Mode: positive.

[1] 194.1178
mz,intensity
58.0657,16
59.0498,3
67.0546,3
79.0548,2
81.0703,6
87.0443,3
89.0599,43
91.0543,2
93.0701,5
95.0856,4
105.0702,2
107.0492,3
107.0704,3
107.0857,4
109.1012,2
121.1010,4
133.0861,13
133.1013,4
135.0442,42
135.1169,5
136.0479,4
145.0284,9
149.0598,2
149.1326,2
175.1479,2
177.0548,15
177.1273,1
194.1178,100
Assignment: Ion formula C11H16NO2+; adduct and structure open. Observed at 4.0 min.
Annotated peaks: 58.0657 C3H8N+; 59.0498 C3H7O+; 67.0546 C5H7+; 79.0548 C6H7+; 81.0703 C6H9+; 87.0443 C4H7O2+; 91.0543 C7H7+; 93.0701 C7H9+; 95.0856 C7H11+; 105.0702 C8H9+; 107.0492 C7H7O+; 107.0857 C8H11+; 109.1012 C8H13+; 121.1010 C9H13+; 133.1013 C10H13+; 135.0442 C8H7O2+; 135.1169 C10H15+; 149.0598 C9H9O2+; 194.1178 precursor
Structure candidates for C11H16NO2 [M]+, most likely first: (4-carboxyphenyl)methyl-trimethylazanium, C[N+](C)(C)Cc1ccc(C(=O)O)cc1: 15%; something else: 85%

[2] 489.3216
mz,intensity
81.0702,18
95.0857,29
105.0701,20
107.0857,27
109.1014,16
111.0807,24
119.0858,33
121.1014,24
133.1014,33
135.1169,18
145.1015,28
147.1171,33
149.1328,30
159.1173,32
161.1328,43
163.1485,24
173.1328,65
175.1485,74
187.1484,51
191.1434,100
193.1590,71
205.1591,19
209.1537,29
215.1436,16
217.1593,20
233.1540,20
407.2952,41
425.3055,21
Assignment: Likely formula C29H44O6 ([M+H]+, ion C29H45O6+). Observed at 4.0 min.
Annotated peaks: 81.0702 C6H9+; 95.0857 C7H11+; 105.0701 C8H9+; 107.0857 C8H11+; 109.1014 C8H13+; 111.0807 C7H11O+; 119.0858 C9H11+; 121.1014 C9H13+; 133.1014 C10H13+; 135.1169 C10H15+; 145.1015 C11H13+; 147.1171 C11H15+; 149.1328 C11H17+; 159.1173 C12H15+; 161.1328 C12H17+; 163.1485 C12H19+; 173.1328 C13H17+; 175.1485 C13H19+; 187.1484 C14H19+; 191.1434 C13H19O+; 193.1590 C13H21O+; 205.1591 C14H21O+; 209.1537 C13H21O2+; 215.1436 C15H19O+; 217.1593 C15H21O+; 233.1540 C15H21O2+; 407.2952 C28H39O2+; 425.3055 C28H41O3+
Structure candidates for C29H44O6 [M+H]+, most likely first: CC1(C)CCC2(C(=O)O)CCC3=C(CCC4C3(C)CCC3C4(C)CC(O)C(O)C3(C)C(=O)O)C2C1: 16%; something else: 84%

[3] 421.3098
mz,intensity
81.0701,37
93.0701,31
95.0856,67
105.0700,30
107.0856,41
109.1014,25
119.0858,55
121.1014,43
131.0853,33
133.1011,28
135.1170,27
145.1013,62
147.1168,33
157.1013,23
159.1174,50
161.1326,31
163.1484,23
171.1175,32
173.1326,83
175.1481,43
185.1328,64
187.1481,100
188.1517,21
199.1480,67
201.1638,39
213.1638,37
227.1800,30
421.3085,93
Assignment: Ion formula C29H41O2+; adduct and structure open. Observed at 4.3 min.
Annotated peaks: 81.0701 C6H9+; 93.0701 C7H9+; 95.0856 C7H11+; 105.0700 C8H9+; 107.0856 C8H11+; 109.1014 C8H13+; 119.0858 C9H11+; 121.1014 C9H13+; 131.0853 C10H11+; 133.1011 C10H13+; 135.1170 C10H15+; 145.1013 C11H13+; 147.1168 C11H15+; 157.1013 C12H13+; 159.1174 C12H15+; 161.1326 C12H17+; 163.1484 C12H19+; 171.1175 C13H15+; 173.1326 C13H17+; 175.1481 C13H19+; 185.1328 C14H17+; 187.1481 C14H19+; 199.1480 C15H19+; 201.1638 C15H21+; 213.1638 C16H21+; 227.1800 C17H23+; 421.3085 precursor

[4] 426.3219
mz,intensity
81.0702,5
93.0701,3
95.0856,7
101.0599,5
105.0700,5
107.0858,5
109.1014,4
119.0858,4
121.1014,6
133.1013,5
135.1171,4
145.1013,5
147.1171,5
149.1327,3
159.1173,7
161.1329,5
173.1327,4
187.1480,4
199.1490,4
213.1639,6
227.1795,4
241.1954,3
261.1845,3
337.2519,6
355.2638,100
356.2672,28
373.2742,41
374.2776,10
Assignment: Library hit: cholic acid; C24H40O5; [M+NH4]+; CC(CCC(=O)O)C1CCC2C3C(O)CC4CC(O)CCC4(C)C3CC(O)C12C. Class: Steroids and steroid derivatives. Observed at 4.1 min.
Annotated peaks: 81.0702 C6H9+; 93.0701 C7H9+; 95.0856 C7H11+; 101.0599 C5H9O2+ (*C(C)CCC(=O)O); 105.0700 C8H9+; 107.0858 C8H11+; 119.0858 C9H11+; 121.1014 C9H13+; 133.1013 C10H13+; 135.1171 C10H15+; 145.1013 C11H13+; 147.1171 C11H15+; 159.1173 C12H15+; 161.1329 C12H17+; 173.1327 C13H17+; 199.1490 C15H19+; 213.1639 C16H21+; 227.1795 C17H23+; 337.2519 C24H33O+; 355.2638 C24H35O2+; 373.2742 C24H37O3+

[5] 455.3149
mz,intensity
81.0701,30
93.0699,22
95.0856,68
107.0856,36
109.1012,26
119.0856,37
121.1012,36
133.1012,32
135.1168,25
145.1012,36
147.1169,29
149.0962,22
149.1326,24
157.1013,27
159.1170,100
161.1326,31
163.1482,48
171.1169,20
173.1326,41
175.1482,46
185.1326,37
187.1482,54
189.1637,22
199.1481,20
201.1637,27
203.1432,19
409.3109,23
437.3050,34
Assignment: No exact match. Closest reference: Asiatic Acid, CC1CCC2(C(=O)O)CCC3(C)C(=CCC4C5(C)CC(O)C(O)C(C)(CO)C5CCC43C)C2C1C ([M+H-H2O]+ 471.3469), shifted by -16.0313 (-CH4). (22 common, 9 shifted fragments) Ion formula C29H43O4+. The formula is firmer than the structure. Observed at 4.3 min.
Annotated peaks: 81.0701 C6H9+; 93.0699 C7H9+; 95.0856 C7H11+; 107.0856 C8H11+; 109.1012 C8H13+; 119.0856 C9H11+; 121.1012 C9H13+; 133.1012 C10H13+; 135.1168 C10H15+; 145.1012 C11H13+; 147.1169 C11H15+; 149.1326 C11H17+; 157.1013 C12H13+; 159.1170 C12H15+; 161.1326 C12H17+; 163.1482 C12H19+; 171.1169 C13H15+; 173.1326 C13H17+; 175.1482 C13H19+; 185.1326 C14H17+; 187.1482 C14H19+; 189.1637 C14H21+; 199.1481 C15H19+; 201.1637 C15H21+; 203.1432 C14H19O+; 409.3109 C28H41O2+; 437.3050 C29H41O3+

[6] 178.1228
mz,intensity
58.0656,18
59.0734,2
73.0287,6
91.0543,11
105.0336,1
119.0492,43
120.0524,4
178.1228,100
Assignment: Ion formula C11H16NO+; adduct and structure open. Likely class: Benzene and substituted derivatives. Observed at 4.2 min.
Annotated peaks: 58.0656 C3H8N+; 91.0543 C7H7+; 119.0492 C8H7O+; 178.1228 precursor
Structure candidates for C11H16NO [M]+, most likely first: (3-formylphenyl)methyl-trimethylazanium, C[N+](C)(C)Cc1cccc(C=O)c1: 34%; (2-formylphenyl)methyl-trimethylazanium, C[N+](C)(C)Cc1ccccc1C=O: 27%; trimethyl(phenacyl)azanium, C[N+](C)(C)CC(=O)c1ccccc1: 16%; (4-formylphenyl)methyl-trimethylazanium, C[N+](C)(C)Cc1ccc(C=O)cc1: 4%; something else: 19%

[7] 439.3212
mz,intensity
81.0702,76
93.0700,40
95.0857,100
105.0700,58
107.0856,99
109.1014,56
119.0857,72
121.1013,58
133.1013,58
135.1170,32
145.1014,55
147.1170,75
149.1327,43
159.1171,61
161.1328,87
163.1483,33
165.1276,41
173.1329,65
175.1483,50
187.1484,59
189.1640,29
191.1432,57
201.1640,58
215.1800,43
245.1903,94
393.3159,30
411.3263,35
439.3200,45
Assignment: Level 3: related to the [M+H-H2O]+ ion of 3-Hydroxy-11-ursen-28,13-olide, CC1CCC23CCC4(C)C5(C)CCC6C(C)(C)C(O)CCC6(C)C5C=CC4(OC2=O)C3C1C, with +O -CH2 (+1.9793 Da). (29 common, 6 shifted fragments) That gives C29H43O3+. Treat the relationship as a lead only. Observed at 4.1 min.
Annotated peaks: 81.0702 C6H9+; 93.0700 C7H9+; 95.0857 C7H11+; 105.0700 C8H9+; 107.0856 C8H11+; 109.1014 C8H13+; 119.0857 C9H11+; 121.1013 C9H13+; 133.1013 C10H13+; 135.1170 C10H15+; 145.1014 C11H13+; 147.1170 C11H15+; 149.1327 C11H17+; 159.1171 C12H15+; 161.1328 C12H17+; 163.1483 C12H19+; 165.1276 C11H17O+; 173.1329 C13H17+; 175.1483 C13H19+; 187.1484 C14H19+; 189.1640 C14H21+; 191.1432 C13H19O+; 201.1640 C15H21+; 215.1800 C16H23+; 245.1903 C17H25O+; 393.3159 C28H41O+; 439.3200 precursor

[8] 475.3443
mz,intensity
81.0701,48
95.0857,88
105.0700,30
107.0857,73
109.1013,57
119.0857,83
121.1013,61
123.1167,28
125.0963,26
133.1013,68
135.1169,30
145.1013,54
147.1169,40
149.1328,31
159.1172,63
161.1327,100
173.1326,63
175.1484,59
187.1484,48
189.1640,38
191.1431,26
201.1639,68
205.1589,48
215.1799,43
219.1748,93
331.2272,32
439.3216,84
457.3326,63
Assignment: Ion formula C29H47O5+; adduct and structure open. Observed at 4.1 min.
Annotated peaks: 81.0701 C6H9+; 95.0857 C7H11+; 105.0700 C8H9+; 107.0857 C8H11+; 109.1013 C8H13+; 119.0857 C9H11+; 121.1013 C9H13+; 123.1167 C9H15+; 125.0963 C8H13O+; 133.1013 C10H13+; 135.1169 C10H15+; 145.1013 C11H13+; 147.1169 C11H15+; 149.1328 C11H17+; 159.1172 C12H15+; 161.1327 C12H17+; 173.1326 C13H17+; 175.1484 C13H19+; 187.1484 C14H19+; 189.1640 C14H21+; 191.1431 C13H19O+; 201.1639 C15H21+; 205.1589 C14H21O+; 215.1799 C16H23+; 219.1748 C15H23O+; 331.2272 C21H31O3+; 439.3216 C29H43O3+; 457.3326 C29H45O4+

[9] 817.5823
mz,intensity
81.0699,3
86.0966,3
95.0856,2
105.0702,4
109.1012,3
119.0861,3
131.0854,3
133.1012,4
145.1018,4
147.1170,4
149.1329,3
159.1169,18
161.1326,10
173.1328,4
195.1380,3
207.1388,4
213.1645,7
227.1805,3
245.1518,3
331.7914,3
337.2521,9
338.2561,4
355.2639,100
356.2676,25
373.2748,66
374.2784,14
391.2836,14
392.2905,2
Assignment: Ion formula C48H81O10+; adduct and structure open. Observed at 4.1 min.
Annotated peaks: 159.1169 C12H15+; 161.1326 C12H17+; 173.1328 C13H17+; 207.1388 C13H19O2+; 213.1645 C16H21+; 337.2521 C24H33O+; 355.2639 C24H35O2+; 373.2748 C24H37O3+; 391.2836 C24H39O4+
Structure candidates for C24H40O5 [2M+H]+, most likely first: Muricholic acid, CC(CCC(=O)O)C1CCC2C3C(O)C(O)C4CC(O)CCC4(C)C3CCC12C: 30%; something else: 70%

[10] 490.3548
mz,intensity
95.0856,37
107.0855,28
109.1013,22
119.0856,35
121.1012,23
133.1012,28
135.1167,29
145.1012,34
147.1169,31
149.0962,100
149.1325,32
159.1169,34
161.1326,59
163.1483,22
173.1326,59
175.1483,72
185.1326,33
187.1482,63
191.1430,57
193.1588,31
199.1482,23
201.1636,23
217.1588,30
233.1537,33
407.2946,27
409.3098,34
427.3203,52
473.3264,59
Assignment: Likely formula C29H44O5 ([M+NH4]+, ion C29H48NO5+). Observed at 4.3 min.
Annotated peaks: 95.0856 C7H11+; 107.0855 C8H11+; 109.1013 C8H13+; 119.0856 C9H11+; 121.1012 C9H13+; 133.1012 C10H13+; 135.1167 C10H15+; 145.1012 C11H13+; 147.1169 C11H15+; 149.0962 C10H13O+; 149.1325 C11H17+; 159.1169 C12H15+; 161.1326 C12H17+; 163.1483 C12H19+; 173.1326 C13H17+; 175.1483 C13H19+; 185.1326 C14H17+; 187.1482 C14H19+; 191.1430 C13H19O+; 193.1588 C13H21O+; 199.1482 C15H19+; 201.1636 C15H21+; 217.1588 C15H21O+; 233.1537 C15H21O2+; 407.2946 C28H39O2+; 409.3098 C28H41O2+; 427.3203 C28H43O3+; 473.3264 C29H45O5+

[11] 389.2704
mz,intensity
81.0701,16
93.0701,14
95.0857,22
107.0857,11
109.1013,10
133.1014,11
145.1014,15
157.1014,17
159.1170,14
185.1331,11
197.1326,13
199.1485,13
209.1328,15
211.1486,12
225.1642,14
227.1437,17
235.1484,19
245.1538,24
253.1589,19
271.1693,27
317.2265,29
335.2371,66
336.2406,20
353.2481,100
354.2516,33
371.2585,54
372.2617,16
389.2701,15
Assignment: Ion formula C24H37O4+; adduct and structure open. Likely class: Steroids and steroid derivatives. Observed at 4.0 min.
Annotated peaks: 81.0701 C6H9+; 93.0701 C7H9+; 95.0857 C7H11+; 107.0857 C8H11+; 109.1013 C8H13+; 133.1014 C10H13+; 145.1014 C11H13+; 157.1014 C12H13+; 159.1170 C12H15+; 185.1331 C14H17+; 197.1326 C15H17+; 199.1485 C15H19+; 209.1328 C16H17+; 211.1486 C16H19+; 225.1642 C17H21+; 227.1437 C16H19O+; 245.1538 C16H21O2+; 271.1693 C18H23O2+; 317.2265 C24H29+; 335.2371 C24H31O+; 353.2481 C24H33O2+; 371.2585 C24H35O3+; 389.2701 precursor

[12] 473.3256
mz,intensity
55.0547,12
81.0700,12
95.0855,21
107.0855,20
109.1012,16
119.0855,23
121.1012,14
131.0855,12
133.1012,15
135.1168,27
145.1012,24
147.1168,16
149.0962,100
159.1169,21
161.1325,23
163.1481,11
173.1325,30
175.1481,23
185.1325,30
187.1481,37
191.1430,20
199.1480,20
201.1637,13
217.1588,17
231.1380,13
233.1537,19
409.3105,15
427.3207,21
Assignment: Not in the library, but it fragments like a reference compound (C=C(C)C1CCC2(C(=O)O)CCC3(C)C(CCC4C5(C)CCC(=O)C(C)(C)C5C(O)CC43C)C12) offset by +1.9793 = +O -CH2. 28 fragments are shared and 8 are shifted. That gives C29H44O5 ([M+H]+). The link is tentative. Co-elutes with scan 10, which gives this ion as a fragment: possibly formed in the source. Observed at 4.3 min.
Annotated peaks: 81.0700 C6H9+; 95.0855 C7H11+; 107.0855 C8H11+; 109.1012 C8H13+; 119.0855 C9H11+; 121.1012 C9H13+; 131.0855 C10H11+; 133.1012 C10H13+; 135.1168 C10H15+; 145.1012 C11H13+; 147.1168 C11H15+; 149.0962 C10H13O+; 159.1169 C12H15+; 161.1325 C12H17+; 163.1481 C12H19+; 173.1325 C13H17+; 175.1481 C13H19+; 185.1325 C14H17+; 187.1481 C14H19+; 191.1430 C13H19O+; 199.1480 C15H19+; 201.1637 C15H21+; 217.1588 C15H21O+; 233.1537 C15H21O2+; 409.3105 C28H41O2+

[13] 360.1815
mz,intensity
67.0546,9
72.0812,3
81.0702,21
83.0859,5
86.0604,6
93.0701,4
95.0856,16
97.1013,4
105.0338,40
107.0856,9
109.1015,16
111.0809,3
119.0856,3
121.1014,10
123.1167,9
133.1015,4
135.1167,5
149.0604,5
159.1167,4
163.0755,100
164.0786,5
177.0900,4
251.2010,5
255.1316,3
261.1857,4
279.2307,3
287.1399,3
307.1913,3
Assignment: Likely formula C20H22O5 ([M+NH4]+, ion C20H26NO5+). Likely class: Benzene and substituted derivatives. Observed at 4.1 min.
Annotated peaks: 67.0546 C5H7+; 81.0702 C6H9+; 83.0859 C6H11+; 93.0701 C7H9+; 95.0856 C7H11+; 105.0338 C7H5O+; 107.0856 C8H11+; 109.1015 C8H13+; 121.1014 C9H13+; 123.1167 C9H15+; 133.1015 C10H13+; 135.1167 C10H15+; 149.0604 C9H9O2+; 163.0755 C10H11O2+
Structure candidates for C20H22O5 [M+NH4]+, most likely first: Di(propylene glycol) dibenzoate, CC(COCC(C)OC(=O)c1ccccc1)OC(=O)c1ccccc1: 30%; 2-(2-benzoyloxypropoxy)propyl benzoate, CC(COC(=O)c1ccccc1)OCC(C)OC(=O)c1ccccc1: 15%; 2-(1-benzoyloxypropan-2-yloxy)propyl benzoate, CC(COC(=O)c1ccccc1)OC(C)COC(=O)c1ccccc1: 6%; 3-(3-benzoyloxypropoxy)propyl benzoate, O=C(OCCCOCCCOC(=O)c1ccccc1)c1ccccc1: 5%; something else: 44%

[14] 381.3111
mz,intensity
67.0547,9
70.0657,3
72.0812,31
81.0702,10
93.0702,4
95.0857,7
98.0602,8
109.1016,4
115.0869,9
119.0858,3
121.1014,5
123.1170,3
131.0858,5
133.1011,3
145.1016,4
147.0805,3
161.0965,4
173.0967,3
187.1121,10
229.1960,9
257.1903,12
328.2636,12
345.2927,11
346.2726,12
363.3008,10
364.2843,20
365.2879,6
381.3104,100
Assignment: Best ion formula, uncertain: C22H41N2O3+. Observed at 4.0 min.
Annotated peaks: 67.0547 C5H7+; 70.0657 C4H8N+; 72.0812 C4H10N+; 81.0702 C6H9+; 93.0702 C7H9+; 95.0857 C7H11+; 98.0602 C5H8NO+; 109.1016 C8H13+; 115.0869 C5H11N2O+; 119.0858 C9H11+; 121.1014 C9H13+; 123.1170 C9H15+; 131.0858 C10H11+; 133.1011 C10H13+; 145.1016 C11H13+; 147.0805 C10H11O+; 161.0965 C11H13O+; 173.0967 C12H13O+; 187.1121 C13H15O+; 328.2636 C22H34NO+; 346.2726 C22H36NO2+; 363.3008 C22H39N2O2+; 364.2843 C22H38NO3+; 381.3104 precursor
Structure candidates for C22H40N2O3 [M+H]+, most likely first: CCCCCC(O)C=CC1CCC(O)C1CC=CCC(=O)NCCCCN (in silico): 10%; something else: 90%

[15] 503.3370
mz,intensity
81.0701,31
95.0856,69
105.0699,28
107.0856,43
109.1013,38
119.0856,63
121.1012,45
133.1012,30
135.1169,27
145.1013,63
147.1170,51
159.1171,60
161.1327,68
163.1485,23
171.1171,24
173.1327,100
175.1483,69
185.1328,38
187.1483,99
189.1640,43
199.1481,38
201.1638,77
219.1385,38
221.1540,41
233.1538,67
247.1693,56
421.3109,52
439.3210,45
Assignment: Neutral formula C30H46O6 ([M+H]+); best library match ilexgeninA, SMILES CC1CCC2(C(=O)O)CCC3(C)C(=CCC4C5(C)CCC(O)C(C)(C(=O)O)C5CCC43C)C2C1(C)O. Observed at 4.3 min.
Annotated peaks: 81.0701 C6H9+; 95.0856 C7H11+; 105.0699 C8H9+; 107.0856 C8H11+; 109.1013 C8H13+; 119.0856 C9H11+; 121.1012 C9H13+; 133.1012 C10H13+; 135.1169 C10H15+; 145.1013 C11H13+; 147.1170 C11H15+; 159.1171 C12H15+; 161.1327 C12H17+; 163.1485 C12H19+; 171.1171 C13H15+; 173.1327 C13H17+; 175.1483 C13H19+; 185.1328 C14H17+; 187.1483 C14H19+; 189.1640 C14H21+; 199.1481 C15H19+; 201.1638 C15H21+; 219.1385 C14H19O2+; 221.1540 C14H21O2+; 247.1693 C16H23O2+; 421.3109 C29H41O2+; 439.3210 C29H43O3+

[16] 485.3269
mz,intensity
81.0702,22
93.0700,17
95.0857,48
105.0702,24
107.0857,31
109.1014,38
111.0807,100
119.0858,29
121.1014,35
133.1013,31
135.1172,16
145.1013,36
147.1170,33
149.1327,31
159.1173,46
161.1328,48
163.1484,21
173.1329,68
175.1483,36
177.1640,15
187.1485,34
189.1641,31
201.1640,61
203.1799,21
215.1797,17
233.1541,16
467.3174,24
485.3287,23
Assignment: Likely formula C30H44O5 ([M+H]+, ion C30H45O5+). Likely class: Prenol lipids. Observed at 4.0 min.
Annotated peaks: 81.0702 C6H9+; 93.0700 C7H9+; 95.0857 C7H11+; 105.0702 C8H9+; 107.0857 C8H11+; 109.1014 C8H13+; 111.0807 C7H11O+; 119.0858 C9H11+; 121.1014 C9H13+; 133.1013 C10H13+; 135.1172 C10H15+; 145.1013 C11H13+; 147.1170 C11H15+; 149.1327 C11H17+; 159.1173 C12H15+; 161.1328 C12H17+; 163.1484 C12H19+; 173.1329 C13H17+; 175.1483 C13H19+; 177.1640 C13H21+; 187.1485 C14H19+; 189.1641 C14H21+; 201.1640 C15H21+; 203.1799 C15H23+; 215.1797 C16H23+; 233.1541 C15H21O2+; 467.3174 C30H43O4+; 485.3287 precursor

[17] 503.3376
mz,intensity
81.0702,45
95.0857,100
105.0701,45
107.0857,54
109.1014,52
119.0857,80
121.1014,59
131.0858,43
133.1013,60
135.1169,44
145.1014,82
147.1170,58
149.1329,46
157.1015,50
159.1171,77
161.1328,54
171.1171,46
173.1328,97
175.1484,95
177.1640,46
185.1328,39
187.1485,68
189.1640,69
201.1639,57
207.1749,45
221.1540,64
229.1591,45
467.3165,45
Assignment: Formula C30H46O6, ion [M+H]+. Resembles ilexgeninA (CC12CCC(O)C(C)(C(=O)O)C1CCC1(C)C2CC=C2C3C(C(=O)O)(CCC(C)C3(C)O)CCC21C) but not peak for peak; possibly an isomer. Observed at 4.0 min.
Annotated peaks: 81.0702 C6H9+; 95.0857 C7H11+; 105.0701 C8H9+; 107.0857 C8H11+; 109.1014 C8H13+; 119.0857 C9H11+; 121.1014 C9H13+; 131.0858 C10H11+; 133.1013 C10H13+; 135.1169 C10H15+; 145.1014 C11H13+; 147.1170 C11H15+; 149.1329 C11H17+; 157.1015 C12H13+; 159.1171 C12H15+; 161.1328 C12H17+; 171.1171 C13H15+; 173.1328 C13H17+; 175.1484 C13H19+; 177.1640 C13H21+; 185.1328 C14H17+; 187.1485 C14H19+; 189.1640 C14H21+; 201.1639 C15H21+; 221.1540 C14H21O2+; 467.3165 C30H43O4+

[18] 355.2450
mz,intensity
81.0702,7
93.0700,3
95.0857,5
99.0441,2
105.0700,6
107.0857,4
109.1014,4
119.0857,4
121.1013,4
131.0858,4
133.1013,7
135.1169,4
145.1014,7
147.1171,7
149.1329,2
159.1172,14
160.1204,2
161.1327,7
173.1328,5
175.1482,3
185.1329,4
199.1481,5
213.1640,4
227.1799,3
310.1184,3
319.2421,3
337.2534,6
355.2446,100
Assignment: Formula C18H36O5 ([M+Na]+), rings plus double bonds: 1. No structure assigned. Observed at 4.1 min.
Annotated peaks: 81.0702 C6H9+; 93.0700 C7H9+; 95.0857 C7H11+; 99.0441 C5H7O2+; 105.0700 C8H9+; 107.0857 C8H11+; 109.1014 C8H13+; 119.0857 C9H11+; 121.1013 C9H13+; 131.0858 C10H11+; 133.1013 C10H13+; 135.1169 C10H15+; 145.1014 C11H13+; 147.1171 C11H15+; 149.1329 C11H17+; 159.1172 C12H15+; 161.1327 C12H17+; 173.1328 C13H17+; 175.1482 C13H19+; 185.1329 C14H17+; 199.1481 C15H19+; 213.1640 C16H21+; 227.1799 C17H23+; 355.2446 precursor

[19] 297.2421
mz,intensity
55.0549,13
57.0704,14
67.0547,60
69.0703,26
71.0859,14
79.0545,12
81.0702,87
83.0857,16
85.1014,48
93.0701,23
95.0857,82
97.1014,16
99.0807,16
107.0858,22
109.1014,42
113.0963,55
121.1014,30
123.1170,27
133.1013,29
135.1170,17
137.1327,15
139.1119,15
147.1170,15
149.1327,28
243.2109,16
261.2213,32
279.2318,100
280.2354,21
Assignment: Ion formula C18H33O3+; adduct and structure open. Observed at 4.0 min.
Annotated peaks: 55.0549 C4H7+; 57.0704 C4H9+; 67.0547 C5H7+; 69.0703 C5H9+; 71.0859 C5H11+; 79.0545 C6H7+; 81.0702 C6H9+; 83.0857 C6H11+; 85.1014 C6H13+; 93.0701 C7H9+; 95.0857 C7H11+; 97.1014 C7H13+; 99.0807 C6H11O+; 107.0858 C8H11+; 109.1014 C8H13+; 113.0963 C7H13O+; 121.1014 C9H13+; 123.1170 C9H15+; 133.1013 C10H13+; 135.1170 C10H15+; 137.1327 C10H17+; 139.1119 C9H15O+; 147.1170 C11H15+; 149.1327 C11H17+; 243.2109 C18H27+; 261.2213 C18H29O+; 279.2318 C18H31O2+

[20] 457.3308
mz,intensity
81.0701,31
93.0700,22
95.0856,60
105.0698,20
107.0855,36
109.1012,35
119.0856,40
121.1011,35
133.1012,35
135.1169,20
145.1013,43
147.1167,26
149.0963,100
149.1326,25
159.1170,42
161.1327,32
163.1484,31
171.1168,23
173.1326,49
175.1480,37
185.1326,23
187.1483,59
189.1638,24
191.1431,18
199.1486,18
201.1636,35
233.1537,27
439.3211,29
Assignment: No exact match. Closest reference: Asiatic Acid, CC1CCC2(C(=O)O)CCC3(C)C(=CCC4C5(C)CC(O)C(O)C(C)(CO)C5CCC43C)C2C1C ([M+H-H2O]+ 471.3469), shifted by -14.0157 (-CH2). (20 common, 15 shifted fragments) Ion formula C29H45O4+. The formula is firmer than the structure. Observed at 4.2 min.
Annotated peaks: 81.0701 C6H9+; 93.0700 C7H9+; 95.0856 C7H11+; 105.0698 C8H9+; 107.0855 C8H11+; 109.1012 C8H13+; 119.0856 C9H11+; 121.1011 C9H13+; 133.1012 C10H13+; 135.1169 C10H15+; 145.1013 C11H13+; 147.1167 C11H15+; 149.1326 C11H17+; 159.1170 C12H15+; 161.1327 C12H17+; 163.1484 C12H19+; 171.1168 C13H15+; 173.1326 C13H17+; 175.1480 C13H19+; 185.1326 C14H17+; 187.1483 C14H19+; 189.1638 C14H21+; 191.1431 C13H19O+; 199.1486 C15H19+; 201.1636 C15H21+; 233.1537 C15H21O2+; 439.3211 C29H43O3+

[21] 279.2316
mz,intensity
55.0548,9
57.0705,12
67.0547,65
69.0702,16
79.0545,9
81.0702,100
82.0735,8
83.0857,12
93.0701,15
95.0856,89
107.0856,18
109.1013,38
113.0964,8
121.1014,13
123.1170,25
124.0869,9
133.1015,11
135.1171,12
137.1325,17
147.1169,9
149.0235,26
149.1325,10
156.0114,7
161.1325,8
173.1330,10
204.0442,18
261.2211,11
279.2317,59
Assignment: Ion formula C18H31O2+; adduct and structure open. Likely class: Fatty Acyls. Observed at 4.1 min.
Annotated peaks: 55.0548 C4H7+; 57.0705 C4H9+; 67.0547 C5H7+; 69.0702 C5H9+; 79.0545 C6H7+; 81.0702 C6H9+; 83.0857 C6H11+; 93.0701 C7H9+; 95.0856 C7H11+; 107.0856 C8H11+; 109.1013 C8H13+; 113.0964 C7H13O+; 121.1014 C9H13+; 123.1170 C9H15+; 133.1015 C10H13+; 135.1171 C10H15+; 137.1325 C10H17+; 147.1169 C11H15+; 149.1325 C11H17+; 161.1325 C12H17+; 261.2211 C18H29O+; 279.2317 precursor

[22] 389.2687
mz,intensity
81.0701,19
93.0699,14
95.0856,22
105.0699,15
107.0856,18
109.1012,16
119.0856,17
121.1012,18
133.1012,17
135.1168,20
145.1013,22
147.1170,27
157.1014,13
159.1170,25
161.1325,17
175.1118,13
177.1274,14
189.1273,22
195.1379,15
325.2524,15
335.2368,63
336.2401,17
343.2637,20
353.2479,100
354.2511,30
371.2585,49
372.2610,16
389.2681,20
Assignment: Ion formula C24H37O4+; adduct and structure open. Likely class: Steroids and steroid derivatives. Observed at 4.2 min.
Annotated peaks: 81.0701 C6H9+; 93.0699 C7H9+; 95.0856 C7H11+; 105.0699 C8H9+; 107.0856 C8H11+; 109.1012 C8H13+; 119.0856 C9H11+; 121.1012 C9H13+; 133.1012 C10H13+; 135.1168 C10H15+; 145.1013 C11H13+; 147.1170 C11H15+; 157.1014 C12H13+; 159.1170 C12H15+; 161.1325 C12H17+; 175.1118 C12H15O+; 177.1274 C12H17O+; 189.1273 C13H17O+; 195.1379 C12H19O2+; 325.2524 C23H33O+; 335.2368 C24H31O+; 343.2637 C23H35O2+; 353.2479 C24H33O2+; 371.2585 C24H35O3+; 389.2681 precursor

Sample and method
Organism: Mus musculus
Mass spectrometer: Q Exactive
Study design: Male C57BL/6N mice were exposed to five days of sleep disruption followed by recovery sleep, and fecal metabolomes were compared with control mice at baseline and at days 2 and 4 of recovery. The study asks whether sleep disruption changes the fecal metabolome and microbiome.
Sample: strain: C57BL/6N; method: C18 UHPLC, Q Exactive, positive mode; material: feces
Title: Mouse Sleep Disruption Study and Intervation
Tags: Sleep Disruption
Accession: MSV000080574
